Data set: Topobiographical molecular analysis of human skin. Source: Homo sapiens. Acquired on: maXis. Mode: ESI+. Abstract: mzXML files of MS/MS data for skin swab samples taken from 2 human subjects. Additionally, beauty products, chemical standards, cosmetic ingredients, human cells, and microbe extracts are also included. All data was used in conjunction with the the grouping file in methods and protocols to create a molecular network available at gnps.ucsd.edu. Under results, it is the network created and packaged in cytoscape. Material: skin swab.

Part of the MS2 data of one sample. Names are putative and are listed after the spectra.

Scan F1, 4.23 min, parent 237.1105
peak(163.0740, 100) (C10H11O2+ loss of C3H6O2); peak(115.0742, 66) (C6H11O2+ loss of C7H6O2); peak(105.0330, 52) (C7H5O+ loss of C6H12O3); peak(97.0647, 23) (C6H9O+ loss of C7H8O3); peak(117.0872, 15); peak(237.1095, 9) (C13H17O4+ precursor); peak(116.0798, 8); peak(177.0898, 7) (C11H13O2+ loss of C2H4O2); peak(164.0765, 6); peak(171.1088, 6); peak(119.0856, 6) (C9H11+ loss of C4H6O4); peak(212.0213, 6); peak(131.0862, 5) (C10H11+ loss of C3H6O4); peak(191.0440, 5); peak(227.0555, 5); peak(179.0830, 5); peak(233.0278, 5); peak(141.0673, 5) (C11H9+ loss of C2H8O4)
Scan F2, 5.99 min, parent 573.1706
peak(573.1719, 100) (C30H30NaO10+ precursor); peak(337.1041, 10); peak(149.0600, 4) (C9H9O2+); peak(365.1370, 4); peak(338.1050, 3); peak(193.0860, 2) (C11H13O3+); peak(261.1107, 2); peak(400.2439, 2); peak(537.3359, 2); peak(381.2404, 1); peak(452.1766, 1); peak(133.0865, 1) (C6H13O3+); peak(194.0880, 1); peak(571.3027, 1); peak(125.0950, 1) (C8H13O+); peak(399.2277, 1); peak(553.3395, 1); peak(233.0764, 1) (C11H14NaO4+)
Scan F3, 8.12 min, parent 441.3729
peak(441.3719, 100) (C30H49O2+ precursor); peak(149.0954, 3) (C10H13O+); peak(109.1007, 3) (C8H13+); peak(439.3500, 3); peak(135.1174, 3) (C10H15+); peak(121.0997, 2) (C9H13+); peak(105.0682, 2) (C8H9+); peak(120.0922, 2); peak(203.1779, 2) (C15H23+); peak(145.1005, 2) (C11H13+); peak(151.1452, 2); peak(163.1451, 2); peak(119.0864, 2) (C9H11+); peak(187.1456, 2) (C14H19+); peak(213.1684, 2); peak(217.1931, 2) (C16H25+); peak(123.1163, 2) (C9H15+); peak(233.1910, 2) (C16H25O+)
Scan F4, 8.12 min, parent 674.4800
peak(401.2163, 100) (C20H33O8+); peak(383.2037, 73); peak(639.4480, 61) (C36H63O9+ loss of H2O + NH3); peak(227.1248, 51) (C12H19O4+); peak(469.3542, 45) (C27H49O6+); peak(483.3688, 44) (C28H51O6+ loss of C8H17NO4); peak(213.1122, 43) (C11H17O4+); peak(365.1353, 42); peak(384.2103, 39); peak(640.4449, 32) (C35H62NO9+ loss of CH6O); peak(657.4711, 25); peak(402.2196, 19); peak(484.3626, 18) (C27H50NO6+ loss of C9H18O4); peak(674.4844, 18) (C36H68NO10+ precursor); peak(337.1048, 16); peak(125.0963, 16) (C8H13O+); peak(111.0783, 15) (C7H11O+); peak(149.0585, 15) (C9H9O2+)

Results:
F1 (237.1105): Ion C13H17O4+, likely [M+H]+ of C13H16O4; structure open.
Possible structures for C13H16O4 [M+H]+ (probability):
3-propanoyloxypropyl benzoate, CCC(=O)OCCCOC(=O)c1ccccc1 (0.11)
CC(=O)COCC(C)OC(=O)c1ccccc1 (in silico) (0.05)
none of these (0.84)
F2 (573.1706): Ion C30H30NaO10+, likely [M+Na]+ of C30H30O10; structure open. Another ion of the same compound would help confirm this.
F3 (441.3729): Ion formula C30H49O2+; adduct and structure open.
F4 (674.4800): Ion formula C36H68NO10+; adduct and structure open. Likely class: Glycerolipids.
